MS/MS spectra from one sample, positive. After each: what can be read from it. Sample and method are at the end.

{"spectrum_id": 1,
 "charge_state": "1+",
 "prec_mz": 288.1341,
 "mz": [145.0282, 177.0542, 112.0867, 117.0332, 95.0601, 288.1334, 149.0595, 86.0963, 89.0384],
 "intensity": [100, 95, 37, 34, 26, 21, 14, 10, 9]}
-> Composition C15H18N3O3+; not identified further. Energy setting: 27.5.
Assigned peaks: m/z 288.1334 C15H18N3O3+ precursor; m/z 177.0542 C10H9O3+; m/z 149.0595 C9H9O2+; m/z 145.0282 C9H5O2+; m/z 117.0332 C8H5O+; m/z 112.0867 C5H10N3+; m/z 95.0601 C5H7N2+; m/z 89.0384 C7H5+; m/z 86.0963 C5H12N+

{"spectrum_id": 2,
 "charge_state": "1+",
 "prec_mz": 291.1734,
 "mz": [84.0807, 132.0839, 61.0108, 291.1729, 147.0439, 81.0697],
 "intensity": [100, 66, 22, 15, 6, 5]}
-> C13H27N2O3S+; most likely C13H26N2O3S as [M+H]+. No structure assigned. Likely class: Carboxylic acids and derivatives. Energy setting: 27.5.
Assigned peaks: m/z 291.1729 C13H27N2O3S+ precursor; m/z 147.0439 C9H7O2+; m/z 132.0839 C6H14NS+; m/z 84.0807 C5H10N+; m/z 81.0697 C6H9+; m/z 61.0108 C2H5S+

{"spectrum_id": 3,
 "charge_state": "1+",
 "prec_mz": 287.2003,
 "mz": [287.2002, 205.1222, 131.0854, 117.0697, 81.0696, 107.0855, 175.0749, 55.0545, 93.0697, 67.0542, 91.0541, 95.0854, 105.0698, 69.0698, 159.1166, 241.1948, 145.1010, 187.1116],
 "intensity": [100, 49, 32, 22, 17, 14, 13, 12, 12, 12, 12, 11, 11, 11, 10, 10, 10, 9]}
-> Composition C19H27O2+; not identified further. Energy setting: 27.5.
Assigned peaks: m/z 287.2002 C19H27O2+ precursor; m/z 241.1948 C18H25+ (loss of CH2O2); m/z 205.1222 C13H17O2+ (loss of C6H10); m/z 187.1116 C13H15O+; m/z 175.0749 C11H11O2+; m/z 159.1166 C12H15+; m/z 145.1010 C11H13+; m/z 131.0854 C10H11+; m/z 117.0697 C9H9+; m/z 107.0855 C8H11+; m/z 105.0698 C8H9+; m/z 95.0854 C7H11+; m/z 93.0697 C7H9+; m/z 91.0541 C7H7+; m/z 81.0696 C6H9+; m/z 69.0698 C5H9+; m/z 67.0542 C5H7+; m/z 55.0545 C4H7+
Possible structures for C19H26O2 [M+H]+ (probability): CC1(C)CCCC2(C)C3CC4OC(=O)C=C4C=C3CCC12, p=30%; Cc1cc2c(cc1C(=O)O)CCC1C(C)(C)CCCC21C, p=5%; other, p=65%

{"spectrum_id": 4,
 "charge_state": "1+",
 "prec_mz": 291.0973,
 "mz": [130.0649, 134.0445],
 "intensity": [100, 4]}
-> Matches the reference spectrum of Indole-3-acetyl-L-aspartic acid. Formula C14H14N2O5, ion [M+H]+, structure O=C(O)CC(NC(=O)Cc1c[nH]c2ccccc12)C(=O)O. Class: Carboxylic acids and derivatives. Energy setting: 27.5.
Assigned peaks: m/z 134.0445 C4H8NO4+ (piece *NC(CC(=O)O)C(=O)O); m/z 130.0649 C9H8N+ indolylmethyl (quinolinium)

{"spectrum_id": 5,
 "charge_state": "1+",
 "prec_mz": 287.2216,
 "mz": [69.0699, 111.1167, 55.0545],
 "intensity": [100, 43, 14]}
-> Putatively 2,2,4-Trimethyl-1,3-pentadienol diisobutyrate (C16H30O4, [M+H]+): CC(C)C(=O)OCC(C)(C)C(OC(=O)C(C)C)C(C)C. Energy setting: 27.5.
Assigned peaks: m/z 111.1167 C8H15+; m/z 69.0699 C5H9+; m/z 55.0545 C4H7+

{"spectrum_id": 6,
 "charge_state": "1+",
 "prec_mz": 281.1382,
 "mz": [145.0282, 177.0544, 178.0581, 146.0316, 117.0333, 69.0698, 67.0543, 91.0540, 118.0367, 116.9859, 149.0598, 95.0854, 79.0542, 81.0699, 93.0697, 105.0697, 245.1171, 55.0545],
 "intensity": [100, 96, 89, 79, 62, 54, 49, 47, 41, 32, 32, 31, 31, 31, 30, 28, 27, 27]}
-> C15H21O5+; most likely C15H20O5 as [M+H]+. No structure assigned. Energy setting: 27.5.
Assigned peaks: m/z 245.1171 C15H17O3+ (loss of 2 H2O); m/z 177.0544 C10H9O3+; m/z 149.0598 C9H9O2+; m/z 145.0282 C9H5O2+; m/z 117.0333 C8H5O+; m/z 105.0697 C8H9+; m/z 95.0854 C7H11+; m/z 93.0697 C7H9+; m/z 91.0540 C7H7+; m/z 81.0699 C6H9+; m/z 79.0542 C6H7+; m/z 69.0698 C5H9+; m/z 67.0543 C5H7+; m/z 55.0545 C4H7+

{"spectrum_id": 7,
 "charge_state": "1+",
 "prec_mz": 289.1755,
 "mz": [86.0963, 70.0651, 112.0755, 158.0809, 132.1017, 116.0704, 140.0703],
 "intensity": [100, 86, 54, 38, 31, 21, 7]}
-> C13H25N2O5+; most likely C13H24N2O5 as [M+H]+. No structure assigned. Energy setting: 27.5.
Assigned peaks: m/z 158.0809 C7H12NO3+; m/z 140.0703 C7H10NO2+; m/z 132.1017 C6H14NO2+; m/z 116.0704 C5H10NO2+; m/z 112.0755 C6H10NO+; m/z 86.0963 C5H12N+; m/z 70.0651 C4H8N+

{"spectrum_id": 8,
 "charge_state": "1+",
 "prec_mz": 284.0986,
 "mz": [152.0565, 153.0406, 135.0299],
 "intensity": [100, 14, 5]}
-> C10H14N5O5+; most likely C10H13N5O5 as [M+H]+. No structure assigned. Likely class: Purine nucleosides. Energy setting: 27.5.
Assigned peaks: m/z 153.0406 C5H5N4O2+; m/z 152.0565 C5H6N5O+; m/z 135.0299 C5H3N4O+
Possible structures for C10H13N5O5 [M+H]+ (probability): Guanosine, Nc1nc2c(ncn2C2OC(CO)C(O)C2O)c(=O)[nH]1, p=43%; other, p=57%

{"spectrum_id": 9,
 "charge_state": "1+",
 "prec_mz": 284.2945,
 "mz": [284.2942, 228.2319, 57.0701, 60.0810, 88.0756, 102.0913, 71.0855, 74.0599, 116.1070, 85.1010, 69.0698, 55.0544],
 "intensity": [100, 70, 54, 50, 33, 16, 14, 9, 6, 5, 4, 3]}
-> C18H38NO+; most likely C18H37NO as [M+H]+. No structure assigned. Energy setting: 27.5.
Assigned peaks: m/z 284.2942 C18H38NO+ precursor; m/z 228.2319 C14H30NO+ (loss of C4H8); m/z 116.1070 C6H14NO+; m/z 102.0913 C5H12NO+; m/z 88.0756 C4H10NO+; m/z 85.1010 C6H13+; m/z 74.0599 C3H8NO+; m/z 71.0855 C5H11+; m/z 69.0698 C5H9+; m/z 60.0810 C3H10N+; m/z 57.0701 C4H9+; m/z 55.0544 C4H7+
Possible structures for C18H37NO [M+H]+ (probability): N-butyltetradecanamide, CCCCCCCCCCCCCC(=O)NCCCC, p=12%; N-(2-methylpropyl)tetradecanamide, CCCCCCCCCCCCCC(=O)NCC(C)C (in silico), p=5%; other, p=83%

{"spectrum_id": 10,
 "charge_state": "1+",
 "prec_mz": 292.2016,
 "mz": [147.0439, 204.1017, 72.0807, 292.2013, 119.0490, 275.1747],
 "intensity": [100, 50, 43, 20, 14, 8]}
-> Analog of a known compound (NCCCCNCCCNC(=O)C=Cc1ccccc1); mass difference +15.9949, +O. So [M+H]+ of C16H25N3O2. Likely change: an extra oxygen (hydroxylated or oxidized form). Treat the relationship as a lead only. Energy setting: 27.5.
Assigned peaks: m/z 292.2013 C16H26N3O2+ precursor; m/z 275.1747 C16H23N2O2+ (loss of NH3); m/z 204.1017 C12H14NO2+ (loss of C4H12N2); m/z 147.0439 C9H7O2+; m/z 119.0490 C8H7O+; m/z 72.0807 C4H10N+

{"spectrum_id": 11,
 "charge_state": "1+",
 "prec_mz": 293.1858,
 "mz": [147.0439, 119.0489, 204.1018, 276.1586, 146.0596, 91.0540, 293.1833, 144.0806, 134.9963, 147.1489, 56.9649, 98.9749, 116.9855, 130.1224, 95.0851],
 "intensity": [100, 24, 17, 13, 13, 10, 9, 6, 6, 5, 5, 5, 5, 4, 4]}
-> C16H25N2O3+; most likely C16H24N2O3 as [M+H]+. No structure assigned. Energy setting: 27.5.
Assigned peaks: m/z 293.1833 C16H25N2O3+ precursor; m/z 276.1586 C16H22NO3+ (loss of NH3); m/z 204.1018 C12H14NO2+ (loss of C4H11NO); m/z 147.1489 C7H19N2O+; m/z 147.0439 C9H7O2+; m/z 146.0596 C9H8NO+; m/z 144.0806 C10H10N+; m/z 130.1224 C7H16NO+; m/z 119.0489 C8H7O+; m/z 95.0851 C7H11+; m/z 91.0540 C7H7+
Possible structures for C16H24N2O3 [M+H]+ (probability): O=C(C=Cc1ccc(O)cc1)NCCCCNCCCO (in silico), p=7%; NCCCCN(CCCO)C(=O)C=Cc1ccc(O)cc1 (in silico), p=3%; NCCCCNCCCOC(=O)C=Cc1ccc(O)cc1 (in silico), p=3%; other, p=87%

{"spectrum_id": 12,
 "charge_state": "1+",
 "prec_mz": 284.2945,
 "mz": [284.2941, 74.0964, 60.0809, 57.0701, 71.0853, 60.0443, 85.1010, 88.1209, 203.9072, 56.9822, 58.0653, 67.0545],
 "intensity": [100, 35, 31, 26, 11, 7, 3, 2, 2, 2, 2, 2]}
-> C18H38NO+; most likely C18H37NO as [M+H]+. No structure assigned. Energy setting: 27.5.
Assigned peaks: m/z 284.2941 C18H38NO+ precursor; m/z 85.1010 C6H13+; m/z 74.0964 C4H12N+; m/z 71.0853 C5H11+; m/z 67.0545 C5H7+; m/z 60.0809 C3H10N+; m/z 60.0443 C2H6NO+; m/z 58.0653 C3H8N+; m/z 57.0701 C4H9+
Possible structures for C18H37NO [M+H]+ (probability): N,N-diethyltetradecanamide, CCCCCCCCCCCCCC(=O)N(CC)CC, p=19%; N-hexadecylacetamide, CCCCCCCCCCCCCCCCNC(C)=O, p=10%; other, p=71%

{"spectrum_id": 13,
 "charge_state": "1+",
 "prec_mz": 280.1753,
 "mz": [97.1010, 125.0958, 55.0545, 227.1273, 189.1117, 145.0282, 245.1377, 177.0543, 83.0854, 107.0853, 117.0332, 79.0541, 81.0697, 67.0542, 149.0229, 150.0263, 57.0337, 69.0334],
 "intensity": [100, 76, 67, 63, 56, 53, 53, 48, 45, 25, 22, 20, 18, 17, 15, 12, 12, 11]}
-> C12H26NO6+; most likely C12H22O6 as [M+NH4]+. No structure assigned. Energy setting: 27.5.
Assigned peaks: m/z 245.1377 C12H21O5+ (loss of H2O + NH3); m/z 227.1273 C12H19O4+ (loss of 2 H2O + NH3); m/z 189.1117 C9H17O4+ (loss of C3H9NO2); m/z 125.0958 C8H13O+; m/z 117.0332 C8H5O+; m/z 107.0853 C8H11+; m/z 97.1010 C7H13+; m/z 83.0854 C6H11+; m/z 81.0697 C6H9+; m/z 79.0541 C6H7+; m/z 69.0334 C4H5O+; m/z 67.0542 C5H7+; m/z 57.0337 C3H5O+; m/z 55.0545 C4H7+

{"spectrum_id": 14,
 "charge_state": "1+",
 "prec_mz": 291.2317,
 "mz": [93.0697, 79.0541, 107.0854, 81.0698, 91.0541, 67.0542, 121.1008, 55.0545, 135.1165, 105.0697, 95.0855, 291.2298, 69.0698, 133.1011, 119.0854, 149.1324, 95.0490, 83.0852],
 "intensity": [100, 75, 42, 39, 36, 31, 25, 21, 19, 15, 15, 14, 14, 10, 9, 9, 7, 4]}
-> Composition C19H31O2+; not identified further. Likely class: Fatty Acyls. Energy setting: 27.5.
Assigned peaks: m/z 291.2298 C19H31O2+ precursor; m/z 149.1324 C11H17+; m/z 135.1165 C10H15+; m/z 133.1011 C10H13+; m/z 121.1008 C9H13+; m/z 119.0854 C9H11+; m/z 107.0854 C8H11+; m/z 105.0697 C8H9+; m/z 95.0855 C7H11+; m/z 95.0490 C6H7O+; m/z 93.0697 C7H9+; m/z 91.0541 C7H7+; m/z 83.0852 C6H11+; m/z 81.0698 C6H9+; m/z 79.0541 C6H7+; m/z 69.0698 C5H9+; m/z 67.0542 C5H7+; m/z 55.0545 C4H7+

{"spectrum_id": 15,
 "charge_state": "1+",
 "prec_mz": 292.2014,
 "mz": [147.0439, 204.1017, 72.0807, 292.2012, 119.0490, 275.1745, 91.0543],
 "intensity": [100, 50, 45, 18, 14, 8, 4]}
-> Level 3: related to the [M+H]+ ion of a known compound, NCCCCNCCCNC(=O)C=Cc1ccccc1, with +O (+15.9949 Da). Likely C16H25N3O2, observed as [M+H]+. Reads as an extra oxygen (hydroxylated or oxidized form). The scaffold is a hypothesis. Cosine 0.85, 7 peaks. Energy setting: 27.5.
Assigned peaks: m/z 292.2012 C16H26N3O2+ precursor; m/z 275.1745 C16H23N2O2+ (loss of NH3); m/z 204.1017 C12H14NO2+ (loss of C4H12N2); m/z 147.0439 C9H7O2+; m/z 119.0490 C8H7O+; m/z 72.0807 C4H10N+

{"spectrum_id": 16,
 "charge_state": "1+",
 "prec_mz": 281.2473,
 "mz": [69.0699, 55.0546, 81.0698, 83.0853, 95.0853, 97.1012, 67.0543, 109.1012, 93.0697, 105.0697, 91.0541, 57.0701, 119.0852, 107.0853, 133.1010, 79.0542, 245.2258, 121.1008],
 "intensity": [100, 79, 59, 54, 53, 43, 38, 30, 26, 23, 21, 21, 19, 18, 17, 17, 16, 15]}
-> Composition C18H33O2+; not identified further. Likely class: Fatty Acyls. Energy setting: 27.5.
Assigned peaks: m/z 245.2258 C18H29+ (loss of 2 H2O); m/z 133.1010 C10H13+; m/z 121.1008 C9H13+; m/z 119.0852 C9H11+; m/z 109.1012 C8H13+; m/z 107.0853 C8H11+; m/z 105.0697 C8H9+; m/z 97.1012 C7H13+; m/z 95.0853 C7H11+; m/z 93.0697 C7H9+; m/z 91.0541 C7H7+; m/z 83.0853 C6H11+; m/z 81.0698 C6H9+; m/z 79.0542 C6H7+; m/z 69.0699 C5H9+; m/z 67.0543 C5H7+; m/z 57.0701 C4H9+; m/z 55.0546 C4H7+

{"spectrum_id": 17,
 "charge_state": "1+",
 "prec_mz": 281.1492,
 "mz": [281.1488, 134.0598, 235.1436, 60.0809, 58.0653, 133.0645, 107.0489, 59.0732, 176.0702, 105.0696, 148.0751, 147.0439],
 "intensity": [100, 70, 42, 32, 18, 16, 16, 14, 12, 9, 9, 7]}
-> Ion formula probably C14H21N2O4+. Likely class: Carboxylic acids and derivatives. Energy setting: 27.5.
Assigned peaks: m/z 281.1488 C14H21N2O4+ precursor; m/z 235.1436 C13H19N2O2+ (loss of CH2O2); m/z 176.0702 C10H10NO2+; m/z 148.0751 C9H10NO+; m/z 147.0439 C9H7O2+; m/z 134.0598 C8H8NO+; m/z 133.0645 C9H9O+; m/z 107.0489 C7H7O+; m/z 105.0696 C8H9+; m/z 60.0809 C3H10N+; m/z 58.0653 C3H8N+
Possible structures for C14H20N2O4 [M+H]+ (probability): CCC(C)C(N=Cc1c(CO)cnc(C)c1O)C(=O)O, p=16%; Val-Tyr, CC(C)C(N)C(=O)NC(Cc1ccc(O)cc1)C(=O)O, p=3%; other, p=81%

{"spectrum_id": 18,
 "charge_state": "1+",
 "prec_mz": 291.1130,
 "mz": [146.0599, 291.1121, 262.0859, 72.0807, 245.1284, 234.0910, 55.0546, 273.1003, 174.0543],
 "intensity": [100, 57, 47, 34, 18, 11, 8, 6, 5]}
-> Ion formula probably C18H15N2O2+. Energy setting: 27.5.
Assigned peaks: m/z 291.1121 C18H15N2O2+ precursor; m/z 262.0859 C17H12NO2+ (loss of CH3N); m/z 234.0910 C16H12NO+ (loss of C2H3NO); m/z 174.0543 C10H8NO2+; m/z 146.0599 C9H8NO+; m/z 55.0546 C4H7+

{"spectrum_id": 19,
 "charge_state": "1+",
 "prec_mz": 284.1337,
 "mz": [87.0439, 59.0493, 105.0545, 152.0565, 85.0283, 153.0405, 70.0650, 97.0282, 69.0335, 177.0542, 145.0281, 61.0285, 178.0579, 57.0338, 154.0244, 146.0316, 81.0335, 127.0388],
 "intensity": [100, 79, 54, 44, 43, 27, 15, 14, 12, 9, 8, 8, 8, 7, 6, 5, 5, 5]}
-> C10H22NO8+; most likely C10H18O8 as [M+NH4]+. No structure assigned. Energy setting: 27.5.
Assigned peaks: m/z 145.0281 C9H5O2+; m/z 127.0388 C6H7O3+; m/z 105.0545 C4H9O3+; m/z 97.0282 C5H5O2+; m/z 87.0439 C4H7O2+; m/z 85.0283 C4H5O2+; m/z 81.0335 C5H5O+; m/z 69.0335 C4H5O+; m/z 61.0285 C2H5O2+; m/z 59.0493 C3H7O+; m/z 57.0338 C3H5O+

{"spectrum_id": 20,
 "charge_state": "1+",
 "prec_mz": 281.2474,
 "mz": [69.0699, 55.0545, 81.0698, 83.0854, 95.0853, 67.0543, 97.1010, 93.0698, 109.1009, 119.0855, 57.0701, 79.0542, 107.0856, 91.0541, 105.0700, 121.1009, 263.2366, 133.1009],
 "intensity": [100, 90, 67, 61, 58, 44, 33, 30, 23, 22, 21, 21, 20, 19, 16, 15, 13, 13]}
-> Composition C18H33O2+; not identified further. Likely class: Fatty Acyls. Energy setting: 27.5.
Assigned peaks: m/z 263.2366 C18H31O+ (loss of H2O); m/z 133.1009 C10H13+; m/z 121.1009 C9H13+; m/z 119.0855 C9H11+; m/z 109.1009 C8H13+; m/z 107.0856 C8H11+; m/z 105.0700 C8H9+; m/z 97.1010 C7H13+; m/z 95.0853 C7H11+; m/z 93.0698 C7H9+; m/z 91.0541 C7H7+; m/z 83.0854 C6H11+; m/z 81.0698 C6H9+; m/z 79.0542 C6H7+; m/z 69.0699 C5H9+; m/z 67.0543 C5H7+; m/z 57.0701 C4H9+; m/z 55.0545 C4H7+

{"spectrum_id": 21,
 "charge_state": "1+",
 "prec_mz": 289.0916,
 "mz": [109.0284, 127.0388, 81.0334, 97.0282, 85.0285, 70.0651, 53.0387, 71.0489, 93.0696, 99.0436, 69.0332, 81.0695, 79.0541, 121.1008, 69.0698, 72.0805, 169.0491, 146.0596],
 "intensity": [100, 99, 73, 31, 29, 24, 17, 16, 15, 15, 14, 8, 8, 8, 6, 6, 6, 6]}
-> Formula only (level 4): C12H16O8, [M+H]+. Energy setting: 27.5.
Assigned peaks: m/z 169.0491 C8H9O4+; m/z 127.0388 C6H7O3+; m/z 121.1008 C9H13+; m/z 109.0284 C6H5O2+; m/z 99.0436 C5H7O2+; m/z 97.0282 C5H5O2+; m/z 93.0696 C7H9+; m/z 85.0285 C4H5O2+; m/z 81.0695 C6H9+; m/z 81.0334 C5H5O+; m/z 79.0541 C6H7+; m/z 71.0489 C4H7O+; m/z 69.0698 C5H9+; m/z 69.0332 C4H5O+; m/z 53.0387 C4H5+

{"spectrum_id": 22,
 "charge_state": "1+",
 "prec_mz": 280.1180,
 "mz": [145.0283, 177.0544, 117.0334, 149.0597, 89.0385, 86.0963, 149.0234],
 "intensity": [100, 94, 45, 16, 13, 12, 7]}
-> C14H18NO5+; most likely C14H17NO5 as [M+H]+. No structure assigned. Energy setting: 27.5.
Assigned peaks: m/z 177.0544 C10H9O3+; m/z 149.0597 C9H9O2+; m/z 149.0234 C8H5O3+; m/z 145.0283 C9H5O2+; m/z 117.0334 C8H5O+; m/z 89.0385 C7H5+; m/z 86.0963 C5H12N+
Possible structures for C14H17NO5 [M+H]+ (probability): COc1cc(C=CC(=O)NCCCC(=O)O)ccc1O (in silico), p=7%; COc1cc(C=CC(=O)O)ccc1OC(=O)CCCN (in silico), p=6%; other, p=87%

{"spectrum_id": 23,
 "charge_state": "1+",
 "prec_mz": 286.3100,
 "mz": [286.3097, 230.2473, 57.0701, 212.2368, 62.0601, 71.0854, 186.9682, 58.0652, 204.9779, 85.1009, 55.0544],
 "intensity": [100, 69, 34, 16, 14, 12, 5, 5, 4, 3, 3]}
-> C18H40NO+; most likely C18H39NO as [M+H]+. No structure assigned. Likely class: Organonitrogen compounds. Energy setting: 27.5.
Assigned peaks: m/z 286.3097 C18H40NO+ precursor; m/z 230.2473 C14H32NO+ (loss of C4H8); m/z 212.2368 C14H30N+ (loss of C4H10O); m/z 85.1009 C6H13+; m/z 71.0854 C5H11+; m/z 62.0601 C2H8NO+; m/z 58.0652 C3H8N+; m/z 57.0701 C4H9+; m/z 55.0544 C4H7+

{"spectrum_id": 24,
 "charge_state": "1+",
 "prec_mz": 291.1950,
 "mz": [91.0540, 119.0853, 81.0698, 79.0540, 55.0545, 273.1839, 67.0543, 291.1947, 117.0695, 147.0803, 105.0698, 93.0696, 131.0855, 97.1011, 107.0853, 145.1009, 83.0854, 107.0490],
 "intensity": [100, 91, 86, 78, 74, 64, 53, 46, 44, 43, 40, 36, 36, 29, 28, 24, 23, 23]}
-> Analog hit: FA 18:4;O | [M+H]+ | delta -2.0157 | -H2. Likely C18H26O3, observed as [M+H]+. Suggests two fewer hydrogens (one more ring or double bond). Treat the relationship as a lead only. Energy setting: 27.5.
Assigned peaks: m/z 291.1947 C18H27O3+ precursor; m/z 273.1839 C18H25O2+ (loss of H2O); m/z 147.0803 C10H11O+; m/z 145.1009 C11H13+; m/z 131.0855 C10H11+; m/z 119.0853 C9H11+; m/z 117.0695 C9H9+; m/z 107.0853 C8H11+; m/z 107.0490 C7H7O+; m/z 105.0698 C8H9+; m/z 97.1011 C7H13+; m/z 93.0696 C7H9+; m/z 91.0540 C7H7+; m/z 83.0854 C6H11+; m/z 81.0698 C6H9+; m/z 79.0540 C6H7+; m/z 67.0543 C5H7+; m/z 55.0545 C4H7+

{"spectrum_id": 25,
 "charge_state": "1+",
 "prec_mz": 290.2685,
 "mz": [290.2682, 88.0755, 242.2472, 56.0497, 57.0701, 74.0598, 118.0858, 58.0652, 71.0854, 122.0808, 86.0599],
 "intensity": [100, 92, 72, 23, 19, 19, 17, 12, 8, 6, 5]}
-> Composition C16H36NO3+; not identified further. Energy setting: 27.5.
Assigned peaks: m/z 290.2682 C16H36NO3+ precursor; m/z 242.2472 C15H32NO+ (loss of CH4O2); m/z 122.0808 C4H12NO3+; m/z 118.0858 C5H12NO2+; m/z 88.0755 C4H10NO+; m/z 86.0599 C4H8NO+; m/z 74.0598 C3H8NO+; m/z 71.0854 C5H11+; m/z 58.0652 C3H8N+; m/z 57.0701 C4H9+; m/z 56.0497 C3H6N+

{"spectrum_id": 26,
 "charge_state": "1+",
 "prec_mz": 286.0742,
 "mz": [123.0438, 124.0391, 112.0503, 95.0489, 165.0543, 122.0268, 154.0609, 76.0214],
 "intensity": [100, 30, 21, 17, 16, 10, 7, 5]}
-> C12H16NO5S+; most likely C12H15NO5S as [M+H]+. No structure assigned. Likely class: Carboxylic acids and derivatives. Energy setting: 27.5.
Assigned peaks: m/z 165.0543 C9H9O3+; m/z 124.0391 C6H6NO2+; m/z 123.0438 C7H7O2+; m/z 122.0268 C3H8NO2S+; m/z 95.0489 C6H7O+; m/z 76.0214 C2H6NS+
Possible structures for C12H15NO5S [M+H]+ (probability): O=C(O)C(CS)NC(Cc1ccc(O)cc1)C(=O)O, p=13%; NC(CSC(CC(=O)O)c1ccc(O)cc1)C(=O)O (in silico), p=13%; other, p=74%

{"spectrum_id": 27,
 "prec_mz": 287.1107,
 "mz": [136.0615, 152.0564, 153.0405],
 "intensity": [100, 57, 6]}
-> No confident match or formula. Energy setting: 27.5.

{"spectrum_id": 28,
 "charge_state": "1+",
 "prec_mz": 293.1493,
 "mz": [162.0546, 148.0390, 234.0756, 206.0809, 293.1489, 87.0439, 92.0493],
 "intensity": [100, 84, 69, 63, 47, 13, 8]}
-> Level 4: C15H20N2O4 | [M+H]+. Energy setting: 27.5.
Assigned peaks: m/z 293.1489 C15H21N2O4+ precursor; m/z 234.0756 C12H12NO4+ (loss of C3H9N); m/z 206.0809 C11H12NO3+ (loss of C4H9NO); m/z 162.0546 C9H8NO2+; m/z 148.0390 C8H6NO2+; m/z 92.0493 C6H6N+; m/z 87.0439 C4H7O2+

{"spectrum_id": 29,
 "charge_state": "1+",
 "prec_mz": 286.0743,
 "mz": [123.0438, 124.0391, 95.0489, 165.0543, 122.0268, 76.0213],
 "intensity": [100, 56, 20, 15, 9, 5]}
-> C12H16NO5S+; most likely C12H15NO5S as [M+H]+. No structure assigned. Likely class: Carboxylic acids and derivatives. Energy setting: 27.5.
Assigned peaks: m/z 165.0543 C9H9O3+; m/z 124.0391 C6H6NO2+; m/z 123.0438 C7H7O2+; m/z 122.0268 C3H8NO2S+; m/z 95.0489 C6H7O+; m/z 76.0213 C2H6NS+
Possible structures for C12H15NO5S [M+H]+ (probability): O=C(O)C(CS)NC(Cc1ccc(O)cc1)C(=O)O, p=13%; NC(CSC(CC(=O)O)c1ccc(O)cc1)C(=O)O (in silico), p=13%; other, p=74%

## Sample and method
Source given for the study: Zea mays
Mass spectrometer: Q Exactive
Study: Reference metabolome of Zea mays, several tissues, redundant spectra removed
